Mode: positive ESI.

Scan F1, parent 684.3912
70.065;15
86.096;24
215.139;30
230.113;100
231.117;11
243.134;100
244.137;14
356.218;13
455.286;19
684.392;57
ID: C31H54N7O10+; most likely C31H53N7O10 as [M+H]+. No structure assigned. Estimated probability 0.95. It comes off at 4.6 min.
Annotated peaks: 70.065 C4H8N+; 86.096 C5H12N+; 215.139 C10H19N2O3+; 684.392 C31H54N7O10+ (precursor)

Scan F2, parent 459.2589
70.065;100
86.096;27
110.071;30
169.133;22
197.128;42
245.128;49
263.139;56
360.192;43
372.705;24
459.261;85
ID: C24H35N4O5+; most likely C24H34N4O5 as [M+H]+. No structure assigned. Likely class: Polypeptides. Estimated probability 1.00. It comes off at 4.6 min.
Annotated peaks: 70.065 C4H8N+; 86.096 C5H12N+; 110.071 C5H8N3+; 169.133 C9H17N2O+; 197.128 C10H17N2O2+; 245.128 C14H17N2O2+; 263.139 C14H19N2O3+; 360.192 C19H26N3O4+; 459.261 C24H35N4O5+ (precursor)
Ranked candidates for C24H34N4O5 [M+H]+: CC(C)C(N)C(=O)N1CCCC1C(=O)NC(Cc1ccccc1)C(=O)N1CCCC1C(=O)O (in silico), p=13%; CC(C)C(N)C(=O)N1CCCC1C(=O)N1CCCC1C(=O)NC(Cc1ccccc1)C(=O)O (in silico), p=3%; not listed, p=84%

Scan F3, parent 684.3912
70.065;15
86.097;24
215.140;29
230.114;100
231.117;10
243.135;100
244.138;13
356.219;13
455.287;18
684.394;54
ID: C31H54N7O10+; most likely C31H53N7O10 as [M+H]+. No structure assigned. Likely class: Carboxylic acids and derivatives. Estimated probability 0.95. It comes off at 4.7 min.
Annotated peaks: 70.065 C4H8N+; 86.097 C5H12N+; 215.140 C10H19N2O3+; 684.394 C31H54N7O10+ (precursor)

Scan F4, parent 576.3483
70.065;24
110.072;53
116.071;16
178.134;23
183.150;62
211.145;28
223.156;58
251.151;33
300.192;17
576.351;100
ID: C28H46N7O6+; most likely C28H45N7O6 as [M+H]+. No structure assigned. Likely class: Polypeptides. Estimated probability 0.98. It comes off at 4.7 min.
Annotated peaks: 70.065 C4H8N+; 110.072 C5H8N3+; 116.071 C5H10NO2+; 178.134 C10H16N3+; 211.145 C11H19N2O2+; 576.351 C28H46N7O6+ (precursor)
Ranked candidates for C28H45N7O6 [M+H]+: CC(C)CC(NC(=O)C1CCCN1C(=O)C(CC(C)C)NC(=O)C(N)Cc1cnc[nH]1)C(=O)N1CCCC1C(=O)O, p=30%; CC(C)CC(N)C(=O)NC(Cc1cnc[nH]1)C(=O)N1CCCC1C(=O)NC(CC(C)C)C(=O)N1CCCC1C(=O)O (in silico), p=4%; not listed, p=66%

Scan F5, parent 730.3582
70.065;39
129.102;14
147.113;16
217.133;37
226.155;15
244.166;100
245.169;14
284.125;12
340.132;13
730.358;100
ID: C35H52N7O8S+; most likely C35H51N7O8S as [M+H]+. No structure assigned. Estimated probability 0.98. It comes off at 4.7 min.
Annotated peaks: 70.065 C4H8N+; 129.102 C6H13N2O+; 147.113 C6H15N2O2+; 217.133 C13H17N2O+; 226.155 C11H20N3O2+; 244.166 C11H22N3O3+; 730.358 C35H52N7O8S+ (precursor)

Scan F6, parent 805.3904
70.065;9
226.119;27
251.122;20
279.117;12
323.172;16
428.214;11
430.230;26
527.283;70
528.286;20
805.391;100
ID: C37H57N8O10S+; most likely C37H56N8O10S as [M+H]+. No structure assigned. Estimated probability 0.90. It comes off at 4.7 min.
Annotated peaks: 70.065 C4H8N+; 226.119 C10H16N3O3+; 805.391 C37H57N8O10S+ (precursor)
Ranked candidates for C37H56N8O10S [M+H]+: CSCCC(N)C(=O)NC(Cc1ccccc1)C(=O)N1CCCC1C(=O)N1CCCC1C(=O)NC(CCC(N)=O)C(=O)NC(CO)C(=O)NC(C(=O)O)C(C)C (in silico), p=19%; not listed, p=81%

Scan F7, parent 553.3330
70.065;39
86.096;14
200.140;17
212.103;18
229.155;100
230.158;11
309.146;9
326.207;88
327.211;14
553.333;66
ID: C26H45N6O7+; most likely C26H44N6O7 as [M+H]+. No structure assigned. Estimated probability 0.99. It comes off at 4.6 min.
Annotated peaks: 70.065 C4H8N+; 86.096 C5H12N+; 200.140 C9H18N3O2+; 212.103 C9H14N3O3+; 229.155 C11H21N2O3+; 309.146 C15H21N2O5+; 553.333 C26H45N6O7+ (precursor)

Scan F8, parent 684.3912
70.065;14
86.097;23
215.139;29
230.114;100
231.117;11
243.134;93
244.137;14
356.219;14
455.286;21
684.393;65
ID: C31H54N7O10+; most likely C31H53N7O10 as [M+H]+. No structure assigned. Likely class: Carboxylic acids and derivatives. Estimated probability 0.96. It comes off at 4.7 min.
Annotated peaks: 70.065 C4H8N+; 86.097 C5H12N+; 215.139 C10H19N2O3+; 684.393 C31H54N7O10+ (precursor)

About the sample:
Sample origin: Burkholderia
Instrument: impact
Preparation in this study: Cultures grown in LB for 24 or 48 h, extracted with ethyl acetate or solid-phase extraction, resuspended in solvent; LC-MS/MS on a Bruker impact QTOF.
Strain: Burkholderia cenocepacia J2315
Medium: LB
Extract: solid-phase extraction
Time: 48 h
Study: Burkholderia trimethoprim LB
MassIVE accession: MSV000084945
